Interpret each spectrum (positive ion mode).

add_spectrum(spectrum_id=1, precursor=195.0654, charge_state="1+", peak_list=[(79.055, 3052, "C6H7+ (C4H4O4 lost)"), (81.070, 3276, "C6H9+ (C4H2O4 lost)"), (93.070, 5983, "C7H9+ (C3H2O4 lost)"), (95.086, 2181, "C7H11+ (C3O4 lost)"), (107.049, 8629, "C7H7O+ (C3H4O3 lost)"), (107.086, 2911, "C8H11+ (C2O4 lost)"), (121.029, 2215, "C7H5O2+ (C3H6O2 lost)"), (121.065, 4723, "C8H9O+ (C2H2O3 lost)"), (135.044, 2723, "C8H7O2+ (C2H4O2 lost)"), (135.081, 2228), (135.117, 8077), (138.066, 4041), (149.060, 9999, "C9H9O2+ (CH2O2 lost)"), (149.096, 2135), (167.071, 3665, "C9H11O3+ (CO lost)"), (177.055, 4593, "C10H9O3+ (H2O lost)"), (177.128, 2795), (195.066, 3212, "C10H11O4+ (precursor)")])
Composition C10H11O4+; not identified further. Estimated probability 1.00. Elutes at 152 s.

add_spectrum(spectrum_id=2, precursor=278.1057, charge_state="1+", peak_list=[(55.018, 2622, "C3H3O+"), (69.070, 2595, "C5H9+"), (76.022, 7216, "C2H6NS+"), (84.045, 1841, "C4H6NO+ (C7H14O4S lost)"), (88.039, 922, "C3H6NO2+ (C8H14O3S lost)"), (97.065, 9569, "C6H9O+ (C5H11NO4S lost)"), (115.058, 1224, "C6H11S+ (C5H9NO5 lost)"), (115.076, 1749, "C6H11O2+ (C5H9NO3S lost)"), (118.032, 9999, "C4H8NOS+ (C7H12O4 lost)"), (130.050, 2361, "C5H8NO3+ (C6H12O2S lost)"), (146.027, 7426, "C5H8NO2S+ (C6H12O3 lost)"), (172.079, 7446, "C8H14NOS+ (C3H6O4 lost)"), (190.090, 1910, "C8H16NO2S+ (C3H4O3 lost)"), (196.079, 2324, "C10H14NOS+ (CH6O4 lost)"), (214.090, 1961, "C10H16NO2S+ (CH2O2 + H2O lost)"), (218.085, 1216, "C9H16NO3S+ (C2H4O2 lost)"), (219.069, 2420, "C9H15O4S+ (C2H5NO lost)"), (232.101, 3806, "C10H18NO3S+ (CH2O2 lost)")])
Likely formula C11H19NO5S ([M+H]+, ion C11H20NO5S+). Class: Carboxylic acids and derivatives. Estimated probability 1.00. Elutes at 148 s.
Candidates for C11H19NO5S [M+H]+, with the chance of each: 6-(2-acetamido-2-carboxyethyl)sulfanylhexanoic acid, CC(=O)NC(CSCCCCCC(=O)O)C(=O)O: 0.12; CCCC(CC(=O)O)SCC(NC(C)=O)C(=O)O (in silico): 0.12; none of these: 0.76

add_spectrum(spectrum_id=3, precursor=232.1911, charge_state="1+", peak_list=[(69.070, 629, "C5H9+ (C7H17NO3 lost)"), (70.066, 485, "C4H8N+ (C8H18O3 lost)"), (81.070, 1066, "C6H9+ (C6H17NO3 lost)"), (83.086, 406, "C6H11+ (C6H15NO3 lost)"), (93.070, 539, "C7H9+ (C5H17NO3 lost)"), (95.086, 1589, "C7H11+ (C5H15NO3 lost)"), (107.086, 518, "C8H11+ (C4H15NO3 lost)"), (109.101, 399), (119.086, 541, "C9H11+ (C3H15NO3 lost)"), (133.101, 721, "C10H13+ (C2H13NO3 lost)"), (135.117, 608, "C10H15+ (C2H11NO3 lost)"), (161.133, 1280, "C12H17+ (H9NO3 lost)"), (179.143, 617, "C12H19O+ (2 H2O + NH3 lost)"), (196.170, 9364, "C12H22NO+ (2 H2O lost)"), (197.173, 575), (214.181, 9999, "C12H24NO2+ (H2O lost)"), (215.184, 592), (232.191, 4038, "C12H26NO3+ (precursor)")])
Composition C12H26NO3+; not identified further. Estimated probability 0.99. Elutes at 142 s.

add_spectrum(spectrum_id=4, precursor=347.1711, charge_state="1+", peak_list=[(81.034, 3891, "C5H5O+"), (81.070, 5380, "C6H9+"), (93.070, 6674, "C7H9+"), (105.070, 6254, "C8H9+"), (107.086, 6840, "C8H11+"), (109.101, 5307, "C8H13+"), (119.086, 5200, "C9H11+"), (121.101, 4475, "C9H13+"), (133.101, 9999, "C10H13+"), (135.117, 5624, "C10H15+"), (145.101, 5068, "C11H13+"), (147.117, 6220, "C11H15+"), (149.133, 4379, "C11H17+ (C5H10O8 lost)"), (159.117, 7577, "C12H15+ (C4H12O8 lost)"), (161.096, 4096, "C11H13O+ (C5H14O7 lost)"), (162.022, 3857), (293.138, 5390, "C16H21O5+ (3 H2O lost)"), (311.149, 3808, "C16H23O6+ (2 H2O lost)")])
Composition C16H27O8+; not identified further. Estimated probability 0.93. Elutes at 147 s.

add_spectrum(spectrum_id=5, precursor=354.1770, charge_state="1+", peak_list=[(55.055, 790, "C4H7+"), (60.081, 331), (67.055, 291), (69.034, 374), (81.070, 292), (83.086, 1355, "C6H11+"), (85.029, 1664, "C4H5O2+"), (97.101, 4970, "C7H13+"), (105.070, 307), (107.086, 621, "C8H11+"), (125.096, 9999, "C8H13O+"), (126.100, 372), (133.101, 829, "C10H13+"), (141.018, 498, "C6H5O4+"), (143.107, 8149, "C8H15O2+"), (161.117, 1708, "C8H17O3+ (C6H11NO6 lost)"), (178.144, 267), (189.091, 242)])
Likely formula C14H24O9 ([M+NH4]+, ion C14H28NO9+). Estimated probability 0.99. Elutes at 152 s.

add_spectrum(spectrum_id=6, precursor=257.1501, charge_state="1+", peak_list=[(55.018, 156), (55.055, 605, "C4H7+"), (83.061, 859, "C4H7N2+ (C8H14O4 lost)"), (83.086, 1229, "C6H11+ (C6H10N2O4 lost)"), (84.045, 2141, "C4H6NO+ (C8H15NO3 lost)"), (93.070, 130), (101.071, 702, "C4H9N2O+ (C8H12O3 lost)"), (102.055, 183), (111.081, 1765, "C7H11O+ (C5H10N2O3 lost)"), (128.107, 1205, "C7H14NO+ (C5H7NO3 lost)"), (129.066, 2466, "C5H9N2O2+ (C7H12O2 lost)"), (130.050, 9999, "C5H8NO3+ (C7H13NO lost)"), (131.054, 199), (147.077, 2091, "C5H11N2O3+ (C7H10O lost)"), (212.128, 162), (239.142, 128), (240.123, 421, "C12H18NO4+ (NH3 lost)"), (257.150, 551, "C12H21N2O4+ (precursor)")])
Likely formula C12H20N2O4 ([M+H]+, ion C12H21N2O4+). Class: Carboxylic acids and derivatives. Estimated probability 0.74. Elutes at 144 s.
Candidates for C12H20N2O4 [M+H]+, with the chance of each: N(2)-[(2E)-3-methylhex-2-enoyl]-glutamine, CCCC(C)=CC(=O)NC(CCC(N)=O)C(=O)O: 0.17; 5-amino-2-(hept-2-enoylamino)-5-oxopentanoic acid, CCCCC=CC(=O)NC(CCC(N)=O)C(=O)O (in silico): 0.06; none of these: 0.77

add_spectrum(spectrum_id=7, precursor=383.2435, charge_state="1+", peak_list=[(93.070, 1388, "C7H9+"), (105.070, 1715, "C8H9+"), (119.086, 1454, "C9H11+"), (145.101, 1756, "C11H13+"), (147.117, 4101, "C11H15+"), (161.096, 1780, "C11H13O+"), (173.096, 1359, "C12H13O+"), (175.112, 1412, "C12H15O+"), (207.066, 2644, "C11H11O4+ (C10H24O2 lost)"), (207.099, 4328), (251.180, 4965, "C19H23+ (C2H12O6 lost)"), (269.190, 9999, "C19H25O+ (C2H10O5 lost)"), (287.200, 2219, "C19H27O2+ (C2H8O4 lost)"), (293.190, 1605, "C21H25O+ (H10O5 lost)"), (311.200, 3130, "C21H27O2+ (H8O4 lost)"), (329.211, 9628, "C21H29O3+ (3 H2O lost)"), (347.222, 9623, "C21H31O4+ (2 H2O lost)"), (365.233, 3513, "C21H33O5+ (H2O lost)")])
Composition C21H35O6+; not identified further. Estimated probability 0.98. Elutes at 150 s.

add_spectrum(spectrum_id=8, precursor=229.1915, charge_state="1+", peak_list=[(57.070, 442, "C4H9+ (C8H16N2O2 lost)"), (81.070, 565, "C6H9+ (C6H16N2O2 lost)"), (85.065, 474, "C5H9O+ (C7H16N2O lost)"), (86.097, 3723, "C5H12N+ (C7H13NO2 lost)"), (91.054, 383), (93.070, 747, "C7H9+ (C5H16N2O2 lost)"), (105.070, 604, "C8H9+ (C4H16N2O2 lost)"), (119.086, 442, "C9H11+ (C3H14N2O2 lost)"), (128.107, 4218, "C7H14NO+ (C5H11NO lost)"), (133.101, 687, "C10H13+ (C2H12N2O2 lost)"), (135.081, 676), (145.134, 9999, "C7H17N2O+ (C5H8O lost)"), (147.117, 841, "C11H15+ (CH10N2O2 lost)"), (170.154, 837, "C10H20NO+ (C2H5NO lost)"), (175.112, 416), (187.181, 785, "C10H23N2O+ (C2H2O lost)"), (193.123, 557), (229.191, 2469, "C12H25N2O2+ (precursor)")])
Likely formula C12H24N2O2 ([M+H]+, ion C12H25N2O2+). Class: Carboximidic acids and derivatives. Estimated probability 0.97. Elutes at 143 s.
Candidates for C12H24N2O2 [M+H]+, with the chance of each: CCCCC(=O)NCCCCCNC(C)=O (in silico): 0.09; CC(=O)NCCCCCNC(=O)CC(C)C (in silico): 0.06; none of these: 0.85

add_spectrum(spectrum_id=9, precursor=433.2377, charge_state="1+", peak_list=[(60.081, 1891, "C3H10N+"), (67.055, 417, "C5H7+"), (81.070, 638, "C6H9+"), (84.081, 374), (85.029, 9999, "C4H5O2+"), (95.049, 330), (109.101, 674, "C8H13+"), (122.027, 925, "C3H8NO2S+"), (123.117, 913, "C9H15+"), (130.086, 2478, "C6H12NO2+"), (133.101, 488, "C10H13+"), (144.102, 2015, "C7H14NO2+"), (148.097, 384), (151.112, 1410, "C10H15O+"), (169.122, 1186, "C10H17O2+"), (253.144, 3457, "C14H21O4+ (C6H16N2O2S lost)"), (298.201, 540, "C16H28NO4+ (C4H9NO2S lost)"), (433.237, 7382, "C20H37N2O6S+ (precursor)")])
Likely formula C20H36N2O6S ([M+H]+, ion C20H37N2O6S+). Estimated probability 0.93. Elutes at 152 s.
Candidates for C20H36N2O6S [M+H]+, with the chance of each: CCCCCC=CC(CC(=O)OC(CC(=O)[O-])C[N+](C)(C)C)SCC(N)C(=O)O (in silico): 0.14; CCCCCC=CC(CC(=O)OC(CCC(=O)[O-])[N+](C)(C)C)SCC(N)C(=O)O (in silico): 0.03; none of these: 0.83

add_spectrum(spectrum_id=10, precursor=217.1200, charge_state="1+", peak_list=[(58.996, 4812), (76.022, 7411), (81.070, 3772, "C6H9+ (C8H8O2 lost)"), (85.029, 8720, "C4H5O2+ (C10H12 lost)"), (86.990, 4245), (93.070, 2903, "C7H9+ (C7H8O2 lost)"), (95.086, 2361, "C7H11+ (C7H6O2 lost)"), (111.081, 2110, "C7H11O+ (C7H6O lost)"), (125.096, 4423, "C8H13O+ (C6H4O lost)"), (133.065, 3420, "C9H9O+ (C5H8O lost)"), (135.081, 3237, "C9H11O+ (C5H6O lost)"), (153.091, 2308, "C9H13O2+ (C5H4 lost)"), (157.101, 4333, "C12H13+ (C2H4O2 lost)"), (163.076, 2376, "C10H11O2+ (C4H6 lost)"), (171.117, 4938, "C13H15+ (CH2O2 lost)"), (199.096, 2927), (199.112, 3657, "C14H15O+ (H2O lost)"), (217.123, 9999, "C14H17O2+ (precursor)")])
Composition C14H17O2+; not identified further. Estimated probability 0.91. Elutes at 145 s.

add_spectrum(spectrum_id=11, precursor=163.0756, charge_state="1+", peak_list=[(55.018, 992, "C3H3O+ (C7H8O lost)"), (79.055, 2771, "C6H7+ (C4H4O2 lost)"), (83.013, 701, "C4H3O2+ (C6H8 lost)"), (91.054, 1824, "C7H7+ (C3H4O2 lost)"), (93.070, 1114, "C7H9+ (C3H2O2 lost)"), (105.034, 3811, "C7H5O+ (C3H6O lost)"), (105.070, 1431, "C8H9+ (C2H2O2 lost)"), (107.049, 1423, "C7H7O+ (C3H4O lost)"), (107.086, 5634, "C8H11+ (C2O2 lost)"), (109.065, 639, "C7H9O+ (C3H2O lost)"), (117.070, 2320, "C9H9+ (CH2O2 lost)"), (118.065, 1472), (121.065, 615, "C8H9O+ (C2H2O lost)"), (122.027, 1047), (135.081, 9999, "C9H11O+ (CO lost)"), (139.982, 1116), (146.060, 695), (163.076, 8222, "C10H11O2+ (precursor)")])
Composition C10H11O2+; not identified further. Estimated probability 1.00. Elutes at 146 s.

add_spectrum(spectrum_id=12, precursor=386.2200, charge_state="1+", peak_list=[(60.081, 1616, "C3H10N+"), (81.034, 902, "C5H5O+"), (85.029, 3327, "C4H5O2+"), (91.054, 754, "C7H7+"), (105.070, 582, "C8H9+"), (119.086, 3476, "C9H11+"), (133.101, 654, "C10H13+"), (137.096, 1658, "C9H13O+"), (144.102, 629, "C7H14NO2+"), (147.081, 3545, "C10H11O+"), (161.096, 750, "C11H13O+"), (165.091, 2035, "C10H13O2+"), (189.091, 1125, "C12H13O2+ (C7H19NO5 lost)"), (207.102, 763, "C12H15O3+ (C7H17NO4 lost)"), (211.095, 1030), (291.123, 601, "C16H19O5+ (C3H13NO2 lost)"), (309.133, 823, "C16H21O6+ (C3H11NO lost)"), (386.218, 9999, "C19H32NO7+ (precursor)")])
Likely formula C19H31NO7 ([M+H]+, ion C19H32NO7+). Class: Fatty Acyls. Estimated probability 0.91. Elutes at 143 s.

add_spectrum(spectrum_id=13, precursor=201.1119, charge_state="1+", peak_list=[(57.070, 2058, "C4H9+ (C6H8O4 lost)"), (67.055, 1608, "C5H7+ (C5H10O4 lost)"), (71.086, 2829), (81.070, 7626, "C6H9+ (C4H8O4 lost)"), (91.054, 1894, "C7H7+ (C3H10O4 lost)"), (93.070, 1755, "C7H9+ (C3H8O4 lost)"), (95.086, 7885, "C7H11+ (C3H6O4 lost)"), (101.023, 1265), (109.101, 2824, "C8H13+ (C2H4O4 lost)"), (119.086, 9999, "C9H11+ (CH6O4 lost)"), (123.081, 2411, "C8H11O+ (C2H6O3 lost)"), (123.117, 5146, "C9H15+ (CH2O4 lost)"), (137.096, 9560, "C9H13O+ (CH2O2 + H2O lost)"), (141.128, 2068), (147.081, 1167, "C10H11O+ (3 H2O lost)"), (155.107, 983, "C9H15O2+ (CH2O2 lost)"), (165.091, 1387, "C10H13O2+ (2 H2O lost)"), (201.112, 2673, "C10H17O4+ (precursor)")])
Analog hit: FA 12:2;O2 | [M+H]+ | delta -28.0313 | -C2H4. Formula C10H16O4, [M+H]+. The formula is firmer than the structure. Elutes at 147 s.

add_spectrum(spectrum_id=14, precursor=378.1761, charge_state="1+", peak_list=[(79.055, 892, "C6H7+"), (81.070, 1118, "C6H9+"), (85.029, 628, "C4H5O2+"), (93.070, 1306, "C7H9+"), (95.086, 612, "C7H11+"), (105.070, 552, "C8H9+"), (107.086, 5331, "C8H11+"), (109.065, 545, "C7H9O+"), (121.101, 4790, "C9H13+"), (123.117, 1660, "C9H15+"), (125.060, 581, "C7H9O2+"), (125.096, 536, "C8H13O+"), (131.086, 1094, "C10H11+"), (139.112, 917, "C9H15O+"), (149.096, 5429, "C10H13O+"), (167.107, 9999, "C10H15O2+"), (168.110, 485), (185.118, 5732, "C10H17O3+ (C6H11NO6 lost)")])
Likely formula C16H24O9 ([M+NH4]+, ion C16H28NO9+). Estimated probability 0.99. Elutes at 141 s.

add_spectrum(spectrum_id=15, precursor=329.1600, charge_state="1+", peak_list=[(60.081, 1675), (71.050, 1449, "C4H7O+"), (81.070, 2379, "C6H9+"), (85.029, 9999, "C4H5O2+"), (93.070, 1852, "C7H9+"), (105.070, 2145, "C8H9+"), (107.086, 2759, "C8H11+"), (109.101, 2101, "C8H13+"), (121.101, 2773, "C9H13+"), (123.081, 1833, "C8H11O+"), (133.101, 5063, "C10H13+ (C6H12O7 lost)"), (139.112, 1442, "C9H15O+ (C7H10O6 lost)"), (145.101, 1691, "C11H13+ (C5H12O7 lost)"), (147.117, 1950, "C11H15+ (C5H10O7 lost)"), (149.096, 1351, "C10H13O+ (C6H12O6 lost)"), (159.117, 2245, "C12H15+ (C4H10O7 lost)"), (167.107, 2771, "C10H15O2+ (C6H10O5 lost)"), (293.138, 1473, "C16H21O5+ (2 H2O lost)")])
Composition C16H25O7+; not identified further. Estimated probability 0.98. Elutes at 148 s.

add_spectrum(spectrum_id=16, precursor=264.1258, charge_state="1+", peak_list=[(55.055, 1655, "C4H7+"), (81.070, 828, "C6H9+ (C5H13NO4S lost)"), (83.086, 2057, "C6H11+ (C5H11NO4S lost)"), (84.045, 1252, "C4H6NO+ (C7H16O3S lost)"), (87.044, 770, "C4H7O2+ (C7H15NO2S lost)"), (91.054, 985, "C7H7+ (C4H15NO4S lost)"), (97.101, 6533, "C7H13+ (C4H9NO4S lost)"), (107.086, 909, "C8H11+ (C3H11NO4S lost)"), (115.058, 2080, "C6H11S+ (C5H11NO4 lost)"), (125.096, 9999, "C8H13O+ (C3H9NO3S lost)"), (129.066, 787), (130.050, 6791, "C5H8NO3+ (C6H14OS lost)"), (136.076, 1006, "C8H10NO+ (C3H12O3S lost)"), (141.091, 765, "C8H13O2+ (C3H9NO2S lost)"), (143.107, 2741, "C8H15O2+ (C3H7NO2S lost)"), (151.076, 3530, "C9H11O2+ (C2H11NO2S lost)"), (247.100, 3779, "C11H19O4S+ (NH3 lost)"), (264.126, 798, "C11H22NO4S+ (precursor)")])
Likely formula C11H21NO4S ([M+H]+, ion C11H22NO4S+). Class: Carboxylic acids and derivatives. Estimated probability 0.99. Elutes at 154 s.
Candidates for C11H21NO4S [M+H]+, with the chance of each: CCCCCC(CC(=O)O)SCC(N)C(=O)O (in silico): 0.13; 8-(2-amino-2-carboxyethyl)sulfanyloctanoic acid, NC(CSCCCCCCCC(=O)O)C(=O)O: 0.10; none of these: 0.77

add_spectrum(spectrum_id=17, precursor=369.2390, charge_state="1+", peak_list=[(72.045, 192), (84.081, 131), (85.029, 125), (100.076, 9999, "C5H10NO+"), (101.079, 178), (130.065, 335), (169.134, 6152, "C9H17N2O+"), (170.137, 223), (176.071, 605, "C10H10NO2+ (C9H23NO3 lost)"), (269.150, 229), (270.171, 273), (351.228, 135), (352.212, 123), (369.239, 4733, "C19H33N2O5+ (precursor)")])
Ion formula probably C19H33N2O5+. Estimated probability 0.90. Elutes at 142 s.

add_spectrum(spectrum_id=18, precursor=466.2263, charge_state="1+", peak_list=[(81.034, 1236, "C5H5O+"), (121.065, 1970, "C8H9O+"), (122.027, 3823, "C3H8NO2S+"), (143.086, 1232, "C11H11+"), (145.101, 865, "C11H13+"), (173.096, 1316, "C12H13O+"), (209.133, 825, "C16H17+"), (219.138, 1127, "C14H19O2+"), (227.144, 829, "C16H19O+"), (267.174, 1971, "C19H23O+ (C5H13NO5S lost)"), (279.175, 823, "C20H23O+ (C4H13NO5S lost)"), (291.174, 803, "C21H23O+ (C3H13NO5S lost)"), (297.185, 1383, "C20H25O2+ (C4H11NO4S lost)"), (309.185, 2086, "C21H25O2+ (C3H11NO4S lost)"), (327.195, 2998, "C21H27O3+ (C3H9NO3S lost)"), (345.207, 9999, "C21H29O4+ (C3H7NO2S lost)"), (449.200, 2146, "C24H33O6S+ (NH3 lost)"), (466.228, 1104, "C24H36NO6S+ (precursor)")])
Composition C24H36NO6S+; not identified further. Class: Steroids and steroid derivatives. Estimated probability 0.93. Elutes at 144 s.

add_spectrum(spectrum_id=19, precursor=311.0695, charge_state="1+", peak_list=[(76.022, 844, "C2H6NS+"), (85.029, 447, "C4H5O2+"), (105.001, 159), (118.032, 924, "C4H8NOS+ (C9H7NO4 lost)"), (120.045, 218), (120.081, 130), (122.027, 9999, "C3H8NO2S+ (C10H7NO3 lost)"), (123.031, 163), (130.050, 233), (132.012, 336), (146.027, 932, "C5H8NO2S+ (C8H7NO3 lost)"), (148.040, 5912, "C8H6NO2+ (C5H9NO3S lost)"), (149.043, 298), (164.038, 7074, "C5H10NO3S+ (C8H5NO2 lost)"), (165.041, 203)])
Likely formula C13H14N2O5S ([M+H]+, ion C13H15N2O5S+). Class: Carboxylic acids and derivatives. Estimated probability 0.98. Elutes at 142 s.

add_spectrum(spectrum_id=20, precursor=303.1556, charge_state="1+", peak_list=[(70.029, 620, "C3H4NO+"), (81.070, 710, "C6H9+"), (85.029, 1876, "C4H5O2+"), (86.097, 8056, "C5H12N+"), (95.086, 600, "C7H11+"), (102.055, 9999, "C4H8NO2+"), (130.050, 1308, "C5H8NO3+ (C8H15NO3 lost)"), (130.065, 529, "C9H8N+ (C4H15NO6 lost)"), (132.102, 1739, "C6H14NO2+ (C7H9NO4 lost)"), (141.091, 723, "C8H13O2+ (C5H10N2O4 lost)"), (144.066, 6513, "C6H10NO3+ (C7H13NO3 lost)"), (172.061, 3242, "C7H10NO4+ (C6H13NO2 lost)"), (201.124, 567, "C9H17N2O3+ (C4H6O3 lost)"), (225.125, 767, "C11H17N2O3+ (C2H6O3 lost)"), (231.054, 700), (249.112, 578), (257.151, 869, "C12H21N2O4+ (CH2O2 lost)"), (261.145, 623, "C11H21N2O5+ (C2H2O lost)")])
Likely formula C13H22N2O6 ([M+H]+, ion C13H23N2O6+). Class: Carboxylic acids and derivatives. Estimated probability 0.88. Elutes at 139 s.

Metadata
Organism or sample type: Homo sapiens
Acquired on: Q Exactive
Study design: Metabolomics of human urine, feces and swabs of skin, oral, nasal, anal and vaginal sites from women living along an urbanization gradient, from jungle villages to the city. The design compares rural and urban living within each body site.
Clinical group: healthy
Method: C18 positive ESI, Q Exactive
Extract: methanol
Material: urine
Data set: Amerindians UrbanizationGradient
Accession: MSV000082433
